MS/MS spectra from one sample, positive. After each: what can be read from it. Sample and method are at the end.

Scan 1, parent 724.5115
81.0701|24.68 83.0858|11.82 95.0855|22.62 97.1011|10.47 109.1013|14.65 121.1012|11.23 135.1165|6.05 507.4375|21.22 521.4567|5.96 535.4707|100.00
Level 3: PG 31:1 | C37H71O10P | [M+NH4]+. Only the total of carbons and double bonds is known. tR 358 s.
Annotated peaks: 81.0701 = C6H9+ | 83.0858 = C6H11+ | 95.0855 = C7H11+ | 97.1011 = C7H13+ | 109.1013 = C8H13+ | 121.1012 = C9H13+ | 135.1165 = C10H15+ | 521.4567 = C33H61O4+ | 535.4707 = C34H63O4+

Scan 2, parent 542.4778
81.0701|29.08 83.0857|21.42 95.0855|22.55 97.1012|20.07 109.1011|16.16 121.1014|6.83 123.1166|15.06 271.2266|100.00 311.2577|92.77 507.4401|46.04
diacylglycerol; DG 13:0_16:1; C32H60O5; [M+NH4]+. tR 414 s.
Annotated peaks: 81.0701 = C6H9+ | 83.0857 = C6H11+ | 95.0855 = C7H11+ | 97.1012 = C7H13+ | 109.1011 = C8H13+ | 121.1014 = C9H13+ | 123.1166 = C9H15+ | 271.2266 = C16H31O3+ | 311.2577 = C19H35O3+ | 507.4401 = C32H59O4+

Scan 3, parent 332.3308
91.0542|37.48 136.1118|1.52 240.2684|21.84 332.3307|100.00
Benzyl-dimethyl-tetradecylammonium, CCCCCCCCCCCCCC[N+](C)(C)Cc1ccccc1 or a close isomer (C23H42N, [M]+). tR 432 s.
Annotated peaks: 91.0542 = C7H7+ | 136.1118 = C9H14N+ | 240.2684 = C16H34N+ | 332.3307 = precursor
Possible structures for C23H42N [M]+ (probability): Benzyl-dimethyl-tetradecylammonium, CCCCCCCCCCCCCC[N+](C)(C)Cc1ccccc1, p=49% | none of these, p=51%

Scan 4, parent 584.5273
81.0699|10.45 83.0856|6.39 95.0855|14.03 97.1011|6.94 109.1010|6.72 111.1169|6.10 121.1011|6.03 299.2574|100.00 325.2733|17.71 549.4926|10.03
Likely formula C35H66O5 ([M+NH4]+, ion C35H70NO5+). Class: Glycerolipids. tR 371 s.
Annotated peaks: 81.0699 = C6H9+ | 83.0856 = C6H11+ | 95.0855 = C7H11+ | 97.1011 = C7H13+ | 109.1010 = C8H13+ | 111.1169 = C8H15+ | 121.1011 = C9H13+ | 299.2574 = C18H35O3+ | 325.2733 = C20H37O3+

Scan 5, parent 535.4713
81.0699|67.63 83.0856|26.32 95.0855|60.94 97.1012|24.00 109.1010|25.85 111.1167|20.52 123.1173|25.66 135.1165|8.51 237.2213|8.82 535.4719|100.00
Ion formula probably C34H63O4+. tR 444 s.
Annotated peaks: 81.0699 = C6H9+ | 83.0856 = C6H11+ | 95.0855 = C7H11+ | 97.1012 = C7H13+ | 109.1010 = C8H13+ | 111.1167 = C8H15+ | 123.1173 = C9H15+ | 135.1165 = C10H15+ | 237.2213 = C16H29O+ | 535.4719 = precursor

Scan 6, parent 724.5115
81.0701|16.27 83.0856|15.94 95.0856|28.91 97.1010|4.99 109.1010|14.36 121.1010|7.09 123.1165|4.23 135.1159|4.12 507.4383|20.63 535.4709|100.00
PG 31:1, C37H71O10P, [M+NH4]+; phosphatidylglycerol (or its isomer BMP) by its class-specific fragments. tR 377 s.
Annotated peaks: 81.0701 = C6H9+ | 83.0856 = C6H11+ | 95.0856 = C7H11+ | 97.1010 = C7H13+ | 109.1010 = C8H13+ | 121.1010 = C9H13+ | 123.1165 = C9H15+ | 135.1159 = C10H15+ | 507.4383 = C32H59O4+ | 535.4709 = C34H63O4+

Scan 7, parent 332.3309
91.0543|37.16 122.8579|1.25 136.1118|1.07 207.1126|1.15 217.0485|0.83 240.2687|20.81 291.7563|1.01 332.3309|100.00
The ion is C23H42N+. tR 427 s.
Annotated peaks: 91.0543 = C7H7+ | 240.2687 = C16H34N+ | 332.3309 = precursor

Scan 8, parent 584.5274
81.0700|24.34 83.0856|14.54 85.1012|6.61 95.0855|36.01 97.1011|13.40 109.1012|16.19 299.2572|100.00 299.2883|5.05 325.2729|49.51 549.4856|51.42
diacylglycerol; DG 15:0_17:1; C35H66O5; [M+NH4]+. tR 360 s.
Annotated peaks: 81.0700 = C6H9+ | 83.0856 = C6H11+ | 85.1012 = C6H13+ | 95.0855 = C7H11+ | 97.1011 = C7H13+ | 109.1012 = C8H13+ | 299.2572 = C18H35O3+ | 325.2729 = C20H37O3+ | 549.4856 = C35H65O4+

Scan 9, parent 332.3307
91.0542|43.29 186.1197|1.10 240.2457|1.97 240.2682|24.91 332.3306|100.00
Benzyl-dimethyl-tetradecylammonium, CCCCCCCCCCCCCC[N+](C)(C)Cc1ccccc1 or a close isomer (C23H42N, [M]+). tR 394 s.
Annotated peaks: 91.0542 = C7H7+ | 240.2682 = C16H34N+ | 332.3306 = precursor
Possible structures for C23H42N [M]+ (probability): Benzyl-dimethyl-tetradecylammonium, CCCCCCCCCCCCCC[N+](C)(C)Cc1ccccc1, p=49% | none of these, p=51%

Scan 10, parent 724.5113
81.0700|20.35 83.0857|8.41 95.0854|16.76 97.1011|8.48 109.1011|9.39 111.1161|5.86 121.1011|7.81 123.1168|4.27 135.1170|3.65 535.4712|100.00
phosphatidylglycerol (or its isomer BMP); PG 31:1; C37H71O10P; [M+NH4]+. tR 464 s.
Annotated peaks: 81.0700 = C6H9+ | 83.0857 = C6H11+ | 95.0854 = C7H11+ | 97.1011 = C7H13+ | 109.1011 = C8H13+ | 111.1161 = C8H15+ | 121.1011 = C9H13+ | 123.1168 = C9H15+ | 535.4712 = C34H63O4+

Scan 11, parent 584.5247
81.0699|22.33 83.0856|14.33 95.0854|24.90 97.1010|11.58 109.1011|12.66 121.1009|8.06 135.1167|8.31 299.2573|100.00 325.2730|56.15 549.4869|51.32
Head-group and chain ions give diacylglycerol: DG 15:0_17:1, C35H66O5, [M+NH4]+. tR 359 s.
Annotated peaks: 81.0699 = C6H9+ | 83.0856 = C6H11+ | 95.0854 = C7H11+ | 97.1010 = C7H13+ | 109.1011 = C8H13+ | 121.1009 = C9H13+ | 135.1167 = C10H15+ | 299.2573 = C18H35O3+ | 325.2730 = C20H37O3+ | 549.4869 = C35H65O4+

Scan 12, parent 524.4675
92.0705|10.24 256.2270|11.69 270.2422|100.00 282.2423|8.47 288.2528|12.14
Likely formula C32H61NO4 ([M+H]+, ion C32H62NO4+). tR 388 s.
Annotated peaks: 92.0705 = C3H10NO2+ | 256.2270 = C15H30NO2+ | 270.2422 = C16H32NO2+ | 282.2423 = C17H32NO2+ | 288.2528 = C16H34NO3+

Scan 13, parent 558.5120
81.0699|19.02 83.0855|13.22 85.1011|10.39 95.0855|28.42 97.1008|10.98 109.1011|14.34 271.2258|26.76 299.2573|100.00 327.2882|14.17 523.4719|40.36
diacylglycerol; DG 15:0_15:0; C33H64O5; [M+NH4]+. tR 359 s.
Annotated peaks: 81.0699 = C6H9+ | 83.0855 = C6H11+ | 85.1011 = C6H13+ | 95.0855 = C7H11+ | 97.1008 = C7H13+ | 109.1011 = C8H13+ | 271.2258 = C16H31O3+ | 299.2573 = C18H35O3+ | 327.2882 = C20H39O3+ | 523.4719 = C33H63O4+

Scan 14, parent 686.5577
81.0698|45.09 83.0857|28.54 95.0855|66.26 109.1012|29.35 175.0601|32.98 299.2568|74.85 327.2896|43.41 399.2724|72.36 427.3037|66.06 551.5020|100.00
Likely formula C39H72O8 ([M+NH4]+, ion C39H76NO8+). tR 378 s.
Annotated peaks: 81.0698 = C6H9+ | 83.0857 = C6H11+ | 95.0855 = C7H11+ | 109.1012 = C8H13+ | 175.0601 = C7H11O5+ | 299.2568 = C18H35O3+ | 327.2896 = C20H39O3+ | 399.2724 = C22H39O6+ | 427.3037 = C24H43O6+ | 551.5020 = C35H67O4+

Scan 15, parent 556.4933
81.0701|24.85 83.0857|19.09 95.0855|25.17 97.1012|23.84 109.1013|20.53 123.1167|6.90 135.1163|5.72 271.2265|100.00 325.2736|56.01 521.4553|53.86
Level 3: DG 13:0_17:1 | C33H62O5 | [M+NH4]+. tR 426 s.
Annotated peaks: 81.0701 = C6H9+ | 83.0857 = C6H11+ | 95.0855 = C7H11+ | 97.1012 = C7H13+ | 109.1013 = C8H13+ | 123.1167 = C9H15+ | 135.1163 = C10H15+ | 271.2265 = C16H31O3+ | 325.2736 = C20H37O3+ | 521.4553 = C33H61O4+

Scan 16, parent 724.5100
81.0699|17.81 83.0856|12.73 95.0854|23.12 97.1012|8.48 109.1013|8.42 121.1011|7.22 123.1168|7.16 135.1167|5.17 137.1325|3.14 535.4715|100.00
phosphatidylglycerol (or its isomer BMP); PG 31:1; C37H71O10P; [M+NH4]+. tR 459 s.
Annotated peaks: 81.0699 = C6H9+ | 83.0856 = C6H11+ | 95.0854 = C7H11+ | 97.1012 = C7H13+ | 109.1013 = C8H13+ | 121.1011 = C9H13+ | 123.1168 = C9H15+ | 135.1167 = C10H15+ | 535.4715 = C34H63O4+

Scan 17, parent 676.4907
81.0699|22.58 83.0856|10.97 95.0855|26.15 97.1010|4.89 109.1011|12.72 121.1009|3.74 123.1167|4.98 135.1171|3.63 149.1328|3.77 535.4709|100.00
PE 31:1, C36H70NO8P, [M+H]+; phosphatidylethanolamine by its class-specific fragments. tR 465 s.
Annotated peaks: 81.0699 = C6H9+ | 83.0856 = C6H11+ | 95.0855 = C7H11+ | 97.1010 = C7H13+ | 109.1011 = C8H13+ | 123.1167 = C9H15+ | 535.4709 = C34H63O4+

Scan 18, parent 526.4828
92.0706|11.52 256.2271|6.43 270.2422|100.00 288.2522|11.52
The ion is C32H64NO4+. tR 415 s.
Annotated peaks: 92.0706 = C3H10NO2+ | 256.2271 = C15H30NO2+ | 270.2422 = C16H32NO2+ | 288.2522 = C16H34NO3+

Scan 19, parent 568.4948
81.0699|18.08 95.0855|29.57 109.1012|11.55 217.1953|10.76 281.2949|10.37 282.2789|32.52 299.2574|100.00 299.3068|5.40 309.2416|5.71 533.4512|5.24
The ion is C34H66NO5+. Class: Glycerolipids. tR 425 s.
Annotated peaks: 81.0699 = C6H9+ | 95.0855 = C7H11+ | 109.1012 = C8H13+ | 217.1953 = C16H25+ | 282.2789 = C18H36NO+ | 299.2574 = C18H35O3+ | 309.2416 = C19H33O3+

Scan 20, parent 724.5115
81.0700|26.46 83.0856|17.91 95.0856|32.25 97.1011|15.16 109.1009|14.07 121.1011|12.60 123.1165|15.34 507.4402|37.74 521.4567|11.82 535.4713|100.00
phosphatidylglycerol (or its isomer BMP); PG 31:1; C37H71O10P; [M+NH4]+. tR 352 s.
Annotated peaks: 81.0700 = C6H9+ | 83.0856 = C6H11+ | 95.0856 = C7H11+ | 97.1011 = C7H13+ | 109.1009 = C8H13+ | 121.1011 = C9H13+ | 123.1165 = C9H15+ | 507.4402 = C32H59O4+ | 521.4567 = C33H61O4+ | 535.4713 = C34H63O4+

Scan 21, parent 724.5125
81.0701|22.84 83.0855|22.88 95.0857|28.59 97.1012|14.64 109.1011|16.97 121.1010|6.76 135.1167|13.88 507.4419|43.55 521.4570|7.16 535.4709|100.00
phosphatidylglycerol (or its isomer BMP); PG 31:1; C37H71O10P; [M+NH4]+. Only the total of carbons and double bonds is known. tR 368 s.
Annotated peaks: 81.0701 = C6H9+ | 83.0855 = C6H11+ | 95.0857 = C7H11+ | 97.1012 = C7H13+ | 109.1011 = C8H13+ | 121.1010 = C9H13+ | 135.1167 = C10H15+ | 507.4419 = C32H59O4+ | 521.4570 = C33H61O4+ | 535.4709 = C34H63O4+

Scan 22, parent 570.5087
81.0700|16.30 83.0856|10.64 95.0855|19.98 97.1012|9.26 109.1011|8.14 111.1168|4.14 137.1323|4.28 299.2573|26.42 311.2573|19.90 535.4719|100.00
[M+NH4]+ of DG 15:0_16:1, C34H64O5 (rule-based lipid annotation). tR 443 s.
Annotated peaks: 81.0700 = C6H9+ | 83.0856 = C6H11+ | 95.0855 = C7H11+ | 97.1012 = C7H13+ | 109.1011 = C8H13+ | 111.1168 = C8H15+ | 137.1323 = C10H17+ | 299.2573 = C18H35O3+ | 311.2573 = C19H35O3+ | 535.4719 = C34H63O4+

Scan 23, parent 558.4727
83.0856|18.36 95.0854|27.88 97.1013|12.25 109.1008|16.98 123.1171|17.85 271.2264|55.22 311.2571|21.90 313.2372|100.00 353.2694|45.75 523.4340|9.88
The ion is C32H64NO6+. tR 374 s.
Annotated peaks: 83.0856 = C6H11+ | 95.0854 = C7H11+ | 97.1013 = C7H13+ | 109.1008 = C8H13+ | 123.1171 = C9H15+ | 271.2264 = C16H31O3+ | 311.2571 = C19H35O3+ | 313.2372 = C18H33O4+ | 523.4340 = C32H59O5+

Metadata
Sample origin: Bacillus cereus
MS platform: Q Exactive
Preparation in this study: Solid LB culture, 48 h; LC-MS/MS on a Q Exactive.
Strain: AH187
Medium: LB agar
Time: 48 h
Genotype: cesPT mutant
Dataset: Baccereus
MassIVE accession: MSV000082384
